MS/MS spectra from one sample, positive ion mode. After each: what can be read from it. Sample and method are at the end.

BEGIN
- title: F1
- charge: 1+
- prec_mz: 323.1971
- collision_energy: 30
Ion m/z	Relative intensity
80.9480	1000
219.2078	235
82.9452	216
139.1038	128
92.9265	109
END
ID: No annotation. tR 760 s.

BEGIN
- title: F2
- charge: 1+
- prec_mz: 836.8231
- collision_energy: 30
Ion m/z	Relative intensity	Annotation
81.0701	1000	C6H9+
95.0857	779	C7H11+
109.1014	589	C8H13+
121.1013	548
149.1328	485	C11H17+
107.0857	316	C8H11+
135.1170	311
123.1168	291	C9H15+
93.0700	277	C7H9+
163.1483	266	C12H19+
119.0859	238	C9H11+
97.1015	218	C7H13+
83.0857	198	C6H11+
161.1330	198	C12H17+
71.0857	185	C5H11+
189.1645	182	C14H21+
111.1170	170	C8H15+
147.1168	149	C11H15+
203.1793	139	C15H23+
619.6154	136
191.1796	131	C14H23+
217.1957	120	C16H25+
85.1012	116	C6H13+
133.1008	116	C10H13+
79.0546	107	C6H7+
105.0700	102	C8H9+
177.1641	100	C13H21+
137.1328	96	C10H17+
END
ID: Ion C57H106NO2+, likely [M+NH4]+ of C57H102O2; structure open. tR 704 s.

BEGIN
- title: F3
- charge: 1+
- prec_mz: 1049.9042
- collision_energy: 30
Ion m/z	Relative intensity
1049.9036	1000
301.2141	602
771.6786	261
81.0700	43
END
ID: No annotation. tR 713 s.

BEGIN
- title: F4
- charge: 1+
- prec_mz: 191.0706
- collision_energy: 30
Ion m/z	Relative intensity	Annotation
149.0235	1000	C8H5O3+
END
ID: The ion is C11H11O3+. tR 749 s.
Candidates for C11H12O4 [M+H-H2O]+, with the chance of each: 2-propoxycarbonylbenzoic acid, CCCOC(=O)c1ccccc1C(=O)O: 0.40; not listed: 0.60

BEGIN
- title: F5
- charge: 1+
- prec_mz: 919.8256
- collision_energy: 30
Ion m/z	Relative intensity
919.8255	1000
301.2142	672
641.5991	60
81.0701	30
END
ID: Unassigned. tR 709 s.

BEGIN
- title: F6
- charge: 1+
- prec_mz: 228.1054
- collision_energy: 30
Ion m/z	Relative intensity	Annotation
228.1053	1000	precursor
186.0584	134	C8H12NO2S+
106.0654	50	C7H8N+
185.0505	23	C8H11NO2S+•
90.9769	20
91.9802	11	CH2NO2S+
170.0636	10	C8H12NOS+
168.0477	10	C8H10NOS+
END
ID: C11H18NO2S+ fits the precursor and fragments; [M+H]+ of C11H17NO2S. Structure not assigned. tR 762 s.

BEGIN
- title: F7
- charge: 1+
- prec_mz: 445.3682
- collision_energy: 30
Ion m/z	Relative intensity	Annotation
139.0756	1000	C8H11O2+
445.3684	478	precursor
83.0857	453	C6H11+
81.0700	363	C6H9+
97.1014	348	C7H13+
95.0857	347	C7H11+
307.2997	305	C21H39O+
111.1169	262	C8H15+
109.1014	259	C8H13+
165.0911	225	C10H13O2+
163.1482	209	C12H19+
165.0549	204	C9H9O3+
107.0857	195	C8H11+
71.0856	194	C5H11+
135.1171	193
289.2891	192	C21H37+
149.1327	186	C11H17+
193.0864	172	C11H13O3+
123.1172	162	C9H15+
121.1013	161
85.1013	159	C6H13+
93.0702	141	C7H9+
417.3736	136	C28H49O2+
151.0756	123	C9H11O2+
125.1330	111	C9H17+
111.0806	106	C7H11O+
427.3576	77	C29H47O2+
137.0600	76	C8H9O2+
END
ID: The ion is C29H49O3+. tR 730 s.

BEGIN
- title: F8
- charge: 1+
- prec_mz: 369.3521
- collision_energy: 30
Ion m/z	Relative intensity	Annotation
369.3519	1000	precursor
161.1326	289	C12H17+
147.1171	271	C11H15+
135.1170	187
109.1013	171	C8H13+
95.0857	168	C7H11+
81.0700	150	C6H9+
175.1485	120	C13H19+
149.1326	108	C11H17+
123.1171	80	C9H15+
243.2111	80	C18H27+
83.0856	79	C6H11+
215.1796	77	C16H23+
121.1014	74
97.1013	72	C7H13+
189.1644	67	C14H21+
133.1013	64	C10H13+
107.0859	63	C8H11+
259.2427	54	C19H31+
163.1484	53	C12H19+
203.1799	52	C15H23+
119.0857	49	C9H11+
257.2267	49	C19H29+
233.2265	48	C17H29+
111.1170	48	C8H15+
93.0700	43	C7H9+
229.1954	42	C17H25+
105.0702	41	C8H9+
END
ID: The ion is C27H45+. tR 741 s.

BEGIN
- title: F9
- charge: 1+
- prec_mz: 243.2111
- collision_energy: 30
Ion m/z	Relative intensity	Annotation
243.2110	1000	precursor
147.1170	196	C11H15+
161.1327	187	C12H17+
135.1169	152
95.0857	113	C7H11+
133.1013	102	C10H13+
109.1014	88	C8H13+
187.1484	86	C14H19+
121.1014	78
149.1329	69	C11H17+
81.0700	66	C6H9+
107.0857	66	C8H11+
173.1328	47	C13H17+
105.0700	41	C8H9+
93.0701	37	C7H9+
159.1171	33	C12H15+
119.0857	30	C9H11+
201.1640	28	C15H21+
145.1016	26	C11H13+
215.1796	19	C16H23+
91.0544	16	C7H7+
79.0541	15	C6H7+
83.0855	14	C6H11+
123.1168	13	C9H15+
175.1483	13	C13H19+
131.0854	12	C10H11+
163.1485	10	C12H19+
END
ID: The ion is C18H27+. tR 702 s.

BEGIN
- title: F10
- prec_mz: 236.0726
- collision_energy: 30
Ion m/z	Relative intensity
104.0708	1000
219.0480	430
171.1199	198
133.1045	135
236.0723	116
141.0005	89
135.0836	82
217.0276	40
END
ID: No annotation. tR 711 s.

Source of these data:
Species: Arabidopsis thaliana
Acquired on: Thermo Q Exactive HF hybrid Orbitrap
Method: lipidomics, CSH C18, positive mode
Material: plant tissue
Project: Arabidopsis Nit1 knockout metabolomics
